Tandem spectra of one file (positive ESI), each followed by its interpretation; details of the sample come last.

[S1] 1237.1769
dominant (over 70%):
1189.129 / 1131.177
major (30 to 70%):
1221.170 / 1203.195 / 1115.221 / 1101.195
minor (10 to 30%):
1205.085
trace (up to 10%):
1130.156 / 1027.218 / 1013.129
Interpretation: Not annotated. Retention time: 22.4 min.

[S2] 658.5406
dominant (over 70%):
313.274 [C19H37O3+]
minor (10 to 30%):
385.274 [C25H37O3+] / 95.085 [C7H11+]
trace (up to 10%):
311.236 [C22H31O+] / 257.248 [C16H33O2+] / 145.102 [C11H13+] / 133.101 [C10H13+] / 131.086 [C10H11+] / 117.070 [C9H9+] / 109.101 [C8H13+]
Interpretation: Lipid DG 16:0_22:6 (C41H68O5, [M+NH4]+), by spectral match. Chain lengths come from the fragments; sn-positions and double-bond positions are open. Retention time: 22.0 min.

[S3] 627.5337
dominant (over 70%):
627.535 [C41H71O4+ (precursor)]
major (30 to 70%):
135.117 [C10H15+] / 121.101 [C9H13+] / 95.085 [C7H11+] / 93.070 [C7H9+]
minor (10 to 30%):
265.253 [C18H33O+] / 177.164 [C13H21+] / 109.101 [C8H13+] / 107.086 [C8H11+] / 97.101 [C7H13+]
Interpretation: Likely formula C41H72O5 ([M+H-H2O]+, ion C41H71O4+). Class: Glycerolipids. Retention time: 16.4 min.

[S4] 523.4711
dominant (over 70%):
523.473 [C33H63O4+ (precursor)]
major (30 to 70%):
95.085 [C7H11+]
minor (10 to 30%):
239.237 [C16H31O+] / 211.206 [C14H27O+] / 123.117 [C9H15+] / 109.101 [C8H13+] / 97.101 [C7H13+]
trace (up to 10%):
151.148 [C11H19+] / 137.133 [C10H17+] / 111.117 [C8H15+]
Interpretation: The ion is C33H63O4+. Retention time: 22.1 min.

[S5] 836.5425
dominant (over 70%):
207.998
major (30 to 70%):
651.530
minor (10 to 30%):
629.543 / 341.305 [C21H41O3+] / 209.002 / 120.966
trace (up to 10%):
650.520 / 342.308 / 210.003 / 184.074 [C5H15NO4P+]
Interpretation: Level 3: C46H78NO10P | [M+H]+ | PS 40:6 or isomer. Retention time: 17.6 min.

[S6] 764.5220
dominant (over 70%):
623.505 [C41H67O4+ (C2H8NO4P lost)] / 337.274 [C21H37O3+]
minor (10 to 30%):
203.180 [C15H23+] / 184.074 [C5H15NO4P+] / 133.101 [C10H13+] / 119.086 [C9H11+] / 95.085 [C7H11+]
trace (up to 10%):
330.280 [C22H36NO+] / 109.101 [C8H13+] / 91.054 [C7H7+]
Interpretation: The ion is C43H75NO8P+. Class: Glycerophospholipids. Retention time: 18.1 min.

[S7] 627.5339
dominant (over 70%):
341.305 [C21H41O3+]
major (30 to 70%):
627.535 [C41H71O4+ (precursor)] / 95.085 [C7H11+]
minor (10 to 30%):
203.180 [C15H23+] / 133.101 [C10H13+] / 119.086 [C9H11+] / 109.101 [C8H13+] / 105.070 [C8H9+] / 93.070 [C7H9+] / 91.054 [C7H7+]
Interpretation: Likely formula C41H72O5 ([M+H-H2O]+, ion C41H71O4+). Retention time: 21.3 min.

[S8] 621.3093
dominant (over 70%):
621.311 [C33H51O7P2+ (precursor)] / 509.186 [C25H35O7P2+ (C8H16 lost)]
major (30 to 70%):
453.124 [C21H27O7P2+ (C12H24 lost)] / 279.115 [C15H20O3P+] / 271.206 [C19H27O+] / 223.052 [C11H12O3P+]
minor (10 to 30%):
433.155 [C19H31O7P2+ (C14H20 lost)] / 335.178 [C19H28O3P+] / 215.144 [C15H19O+]
trace (up to 10%):
565.249 [C29H43O7P2+ (C4H8 lost)]
Interpretation: Likely formula C33H50O7P2 ([M+H]+, ion C33H51O7P2+). Class: Benzene and substituted derivatives. Retention time: 12.5 min.
Structure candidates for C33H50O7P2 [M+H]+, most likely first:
CC(C)(C)c1ccc(OP2OCC3(CO2)COP(=O)(Oc2ccc(C(C)(C)C)cc2C(C)(C)C)OC3)c(C(C)(C)C)c1 (30%)
CC(C)(C)c1ccc(OP2(=O)OCC3(CO2)COP(=O)(c2ccc(C(C)(C)C)cc2C(C)(C)C)OC3)c(C(C)(C)C)c1 (in silico) (4%)
not listed (66%)

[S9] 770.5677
dominant (over 70%):
629.551 [C41H73O4+ (C2H8NO4P lost)]
major (30 to 70%):
341.306 [C21H41O3+]
minor (10 to 30%):
184.074 [C5H15NO4P+]
trace (up to 10%):
332.295 [C22H38NO+] / 267.268 [C18H35O+] / 135.117 [C10H15+] / 121.101 [C9H13+] / 109.101 [C8H13+] / 95.085 [C7H11+] / 93.070 [C7H9+]
Interpretation: The ion is C43H81NO8P+. Retention time: 22.1 min.

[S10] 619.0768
dominant (over 70%):
573.072 [C22H21O18+ (CH2O2 lost)] / 127.076 [C7H11O2+]
major (30 to 70%):
109.065 [C7H9O+]
minor (10 to 30%):
517.046 [C19H17O17+ (C4H6O3 lost)] / 155.070 [C8H11O3+] / 99.080 [C6H11O+] / 99.044 [C5H7O2+]
trace (up to 10%):
545.079 / 173.081
Interpretation: Level 4: C23H22O20 | [M+H]+. Retention time: 6.9 min.

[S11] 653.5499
dominant (over 70%):
653.551 [C43H73O4+ (precursor)]
major (30 to 70%):
119.086 [C9H11+] / 109.101 [C8H13+] / 105.070 [C8H9+] / 95.085 [C7H11+] / 91.054 [C7H7+]
minor (10 to 30%):
203.180 [C15H23+] / 133.101 [C10H13+] / 131.086 [C10H11+] / 93.070 [C7H9+]
Interpretation: The ion is C43H73O4+. Retention time: 18.4 min.

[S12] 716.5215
dominant (over 70%):
575.504 [C37H67O4+ (C2H8NO4P lost)]
minor (10 to 30%):
339.290 [C21H39O3+] / 184.074 [C5H15NO4P+]
trace (up to 10%):
265.253 [C18H33O+] / 219.211 [C16H27+] / 135.117 [C10H15+] / 123.117 [C9H15+] / 121.101 [C9H13+] / 109.101 [C8H13+] / 95.085 [C7H11+]
Interpretation: The ion is C39H75NO8P+. Retention time: 19.7 min.

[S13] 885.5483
dominant (over 70%):
625.519
major (30 to 70%):
339.289 [C21H39O3+]
minor (10 to 30%):
343.263 [C23H35O2+] / 287.238 [C20H31O+] / 286.022 / 283.019 / 269.227 [C20H29+]
trace (up to 10%):
569.499 / 551.479 [C31H68O5P+] / 189.164 [C14H21+]
Interpretation: Likely formula C47H81O13P ([M+H]+, ion C47H82O13P+). Class: Glycerophospholipids. Retention time: 15.4 min.

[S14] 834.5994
dominant (over 70%):
774.628 / 184.075 [C12H10NO+]
major (30 to 70%):
775.603 [C47H84O6P+ (CHNO2 lost)]
minor (10 to 30%):
650.615
trace (up to 10%):
773.676 / 651.589 / 649.614 [C42H81O4+ (C6H4NO4P lost)]
Interpretation: phosphatidylcholine; PC 40:6; C48H84NO8P; [M+H]+. Only the total of carbons and double bonds is known. Retention time: 20.1 min.

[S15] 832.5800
dominant (over 70%):
649.518
major (30 to 70%):
773.510 [C43H75NaO8P+ (C3H9N lost)] / 146.982 [C2H5NaO4P+]
minor (10 to 30%):
832.584 [C46H84NNaO8P+ (precursor)] / 627.535
trace (up to 10%):
491.254 / 184.074
Interpretation: Likely formula C46H84NO8P ([M+Na]+, ion C46H84NNaO8P+). Retention time: 20.1 min.

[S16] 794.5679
dominant (over 70%):
653.551 [C43H73O4+ (C2H8NO4P lost)]
minor (10 to 30%):
341.306 [C21H41O3+] / 184.074 [C5H15NO4P+]
trace (up to 10%):
356.296 [C24H38NO+] / 203.180 [C15H23+] / 119.086 [C9H11+] / 109.101 [C8H13+] / 105.070 [C8H9+] / 95.085 [C7H11+] / 91.054 [C7H7+]
Interpretation: The ion is C45H81NO8P+. Class: Glycerophospholipids. Retention time: 21.9 min.

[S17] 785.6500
dominant (over 70%):
184.073 [C5H15NO4P+]
minor (10 to 30%):
767.680 / 725.640
trace (up to 10%):
726.635 / 724.664 / 644.621 / 643.644
Interpretation: Fragments are those of a sphingomyelin. Mass fits SM 40:2;O2, C45H89N2O6P, as [M+H]+. Retention time: 22.7 min.

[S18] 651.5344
dominant (over 70%):
651.535 [C43H71O4+ (precursor)] / 131.086 [C10H11+] / 95.085 [C7H11+] / 91.054 [C7H7+]
major (30 to 70%):
145.101 [C11H13+] / 119.086 [C9H11+] / 117.070 [C9H9+] / 109.101 [C8H13+] / 105.070 [C8H9+] / 93.070 [C7H9+]
Interpretation: Likely formula C43H72O5 ([M+H-H2O]+, ion C43H71O4+). Retention time: 17.0 min.

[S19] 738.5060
dominant (over 70%):
597.488 [C39H65O4+ (C2H8NO4P lost)] / 311.258 [C19H35O3+]
minor (10 to 30%):
237.222 [C16H29O+] / 203.180 [C15H23+] / 121.101 [C9H13+]
trace (up to 10%):
330.279 [C22H36NO+] / 135.117 [C10H15+] / 133.101 [C10H13+] / 119.086 [C9H11+] / 95.085 [C7H11+]
Interpretation: The ion is C41H73NO8P+. Retention time: 17.7 min.

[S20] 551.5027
dominant (over 70%):
551.504 [C35H67O4+ (precursor)]
major (30 to 70%):
109.101 [C8H13+] / 95.085 [C7H11+]
minor (10 to 30%):
239.237 [C16H31O+] / 137.133 [C10H17+] / 123.117 [C9H15+] / 97.101 [C7H13+]
trace (up to 10%):
221.227 [C16H29+] / 151.148 [C11H19+] / 111.117 [C8H15+]
Interpretation: The ion is C35H67O4+. Retention time: 23.3 min.

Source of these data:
Species: Homo sapiens
Mass spectrometer: LTQ Orbitrap Velos
Material: hepatocarcinoma cell line cells
Extract: chloroform/methanol lipid phase (MPLEx)
Method: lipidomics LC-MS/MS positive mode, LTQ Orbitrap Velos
Time: 24 h
Treatment: Ebola virus infection
Title: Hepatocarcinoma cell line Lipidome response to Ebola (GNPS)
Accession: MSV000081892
